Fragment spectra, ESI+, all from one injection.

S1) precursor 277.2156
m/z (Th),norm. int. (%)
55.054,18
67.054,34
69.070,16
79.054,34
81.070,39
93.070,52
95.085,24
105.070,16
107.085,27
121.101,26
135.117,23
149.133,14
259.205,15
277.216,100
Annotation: The ion is C18H29O2+. RT 5.5 min.
Peak formulas, by exact mass: 55.054 = C4H7+; 67.054 = C5H7+; 69.070 = C5H9+; 79.054 = C6H7+; 81.070 = C6H9+; 93.070 = C7H9+; 95.085 = C7H11+; 105.070 = C8H9+; 107.085 = C8H11+; 121.101 = C9H13+; 135.117 = C10H15+; 149.133 = C11H17+; 259.205 = C18H27O+ (loss of H2O); 277.216 = C18H29O2+ precursor

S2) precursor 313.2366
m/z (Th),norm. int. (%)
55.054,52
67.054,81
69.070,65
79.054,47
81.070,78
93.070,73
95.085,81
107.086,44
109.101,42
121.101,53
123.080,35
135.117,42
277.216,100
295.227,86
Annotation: Level 3: related to FA 18:2;O, with +O (+15.9949 Da). 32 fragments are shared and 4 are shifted. That gives C18H32O4 ([M+H]+). Probably an extra oxygen (hydroxylated or oxidized form); the site is not known. Treat the relationship as a lead only. RT 5.5 min.
Peak formulas, by exact mass: 55.054 = C4H7+; 67.054 = C5H7+; 69.070 = C5H9+; 79.054 = C6H7+; 81.070 = C6H9+; 93.070 = C7H9+; 95.085 = C7H11+; 107.086 = C8H11+; 109.101 = C8H13+; 121.101 = C9H13+; 123.080 = C8H11O+; 135.117 = C10H15+; 277.216 = C18H29O2+ (loss of 2 H2O); 295.227 = C18H31O3+ (loss of H2O)

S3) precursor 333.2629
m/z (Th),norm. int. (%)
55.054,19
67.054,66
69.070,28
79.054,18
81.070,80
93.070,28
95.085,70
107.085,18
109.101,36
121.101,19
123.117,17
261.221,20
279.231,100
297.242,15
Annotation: C18H37O5+; most likely C18H36O5 as [M+H]+. No structure assigned. Likely class: Fatty Acyls. RT 5.5 min.
Peak formulas, by exact mass: 55.054 = C4H7+; 67.054 = C5H7+; 69.070 = C5H9+; 79.054 = C6H7+; 81.070 = C6H9+; 93.070 = C7H9+; 95.085 = C7H11+; 107.085 = C8H11+; 109.101 = C8H13+; 121.101 = C9H13+; 123.117 = C9H15+; 261.221 = C18H29O+ (loss of H8O4); 279.231 = C18H31O2+ (loss of 3 H2O); 297.242 = C18H33O3+ (loss of 2 H2O)
Possible structures for C18H36O5 [M+H]+ (probability): CCCCCC(O)C(O)CC(O)CCCCCCCCC(=O)O (in silico) (0.05); 9,10,13-trihydroxystearic acid, CCCCCC(O)CCC(O)C(O)CCCCCCCC(=O)O (0.04); 9,12,13-trihydroxyoctadecanoic acid, CCCCCC(O)C(O)CCC(O)CCCCCCCC(=O)O (in silico) (0.03); none of these (0.88)

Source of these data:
Organism: Mus musculus
Instrument: Q Exactive
Genotype: heterozygous Baat knockout
Material: feces
Extract: 70% methanol
Data set: BAAT knockout mouse metabolome
Keywords: Mouse, bile acid, BAAT
MassIVE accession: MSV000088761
